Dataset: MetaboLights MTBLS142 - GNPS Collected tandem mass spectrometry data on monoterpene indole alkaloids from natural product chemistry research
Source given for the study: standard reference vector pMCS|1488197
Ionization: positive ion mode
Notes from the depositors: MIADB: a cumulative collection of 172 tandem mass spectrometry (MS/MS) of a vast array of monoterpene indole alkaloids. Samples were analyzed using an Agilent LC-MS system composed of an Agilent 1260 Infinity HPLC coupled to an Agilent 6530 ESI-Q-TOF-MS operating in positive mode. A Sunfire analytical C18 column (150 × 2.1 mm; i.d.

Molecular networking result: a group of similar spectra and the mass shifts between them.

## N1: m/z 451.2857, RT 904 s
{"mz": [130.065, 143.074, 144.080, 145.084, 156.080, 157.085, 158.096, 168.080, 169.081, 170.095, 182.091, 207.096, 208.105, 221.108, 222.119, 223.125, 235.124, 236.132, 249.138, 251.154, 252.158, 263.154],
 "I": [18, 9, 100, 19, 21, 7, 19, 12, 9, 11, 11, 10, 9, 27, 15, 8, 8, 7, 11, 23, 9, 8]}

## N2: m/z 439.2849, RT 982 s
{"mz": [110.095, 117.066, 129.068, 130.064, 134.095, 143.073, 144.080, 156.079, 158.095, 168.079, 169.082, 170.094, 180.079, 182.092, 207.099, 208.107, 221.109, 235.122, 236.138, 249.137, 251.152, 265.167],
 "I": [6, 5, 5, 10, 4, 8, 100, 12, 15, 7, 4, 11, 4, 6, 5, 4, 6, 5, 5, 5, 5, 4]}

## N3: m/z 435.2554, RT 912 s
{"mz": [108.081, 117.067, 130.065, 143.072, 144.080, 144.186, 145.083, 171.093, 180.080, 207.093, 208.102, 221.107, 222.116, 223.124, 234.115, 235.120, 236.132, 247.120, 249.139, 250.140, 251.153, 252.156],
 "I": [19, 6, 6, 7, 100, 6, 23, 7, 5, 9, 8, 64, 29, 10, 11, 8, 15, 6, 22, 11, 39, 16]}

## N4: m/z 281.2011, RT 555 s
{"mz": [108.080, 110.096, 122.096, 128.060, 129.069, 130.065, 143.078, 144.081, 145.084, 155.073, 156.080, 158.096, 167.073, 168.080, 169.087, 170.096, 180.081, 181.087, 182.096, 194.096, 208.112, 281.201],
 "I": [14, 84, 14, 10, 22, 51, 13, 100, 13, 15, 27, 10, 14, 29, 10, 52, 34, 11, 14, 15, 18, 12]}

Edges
N1 = N2 +C (12.001)
N2 = N4 +C10H10N2 (158.084)
N2 = N3 +H4 (4.029)

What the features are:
N2: Peaks explained: 158.095 C11H12N+, 144.080 C10H10N+. Level 2: Ochrolifuanine A | C29H34N4 | [M+H]+ | CCC1CN2CCc3c([nH]c4ccccc34)C2CC1CC1NCCc2c1[nH]c1ccccc21
N1: Usambarine, C30H34N4, [M+H]+, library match (level 2). SMILES C=CC1CN2CCc3c([nH]c4ccccc34)C2CC1CC1c2[nH]c3ccccc3c2CCN1C
N4: Fragments: 144.081 C10H10N+, 110.096 C7H12N+. C19H25N2+; most likely C19H24N2 as [M+H]+. No structure assigned.
N3: Main product ions: 251.153 C17H19N2+, 249.139 C17H17N2+, 223.124 C15H15N2+, 221.107 C15H13N2+, 144.080 C10H10N+, 108.081 C7H10N+. C29H31N4+; most likely C29H30N4 as [M+H]+. No structure assigned.
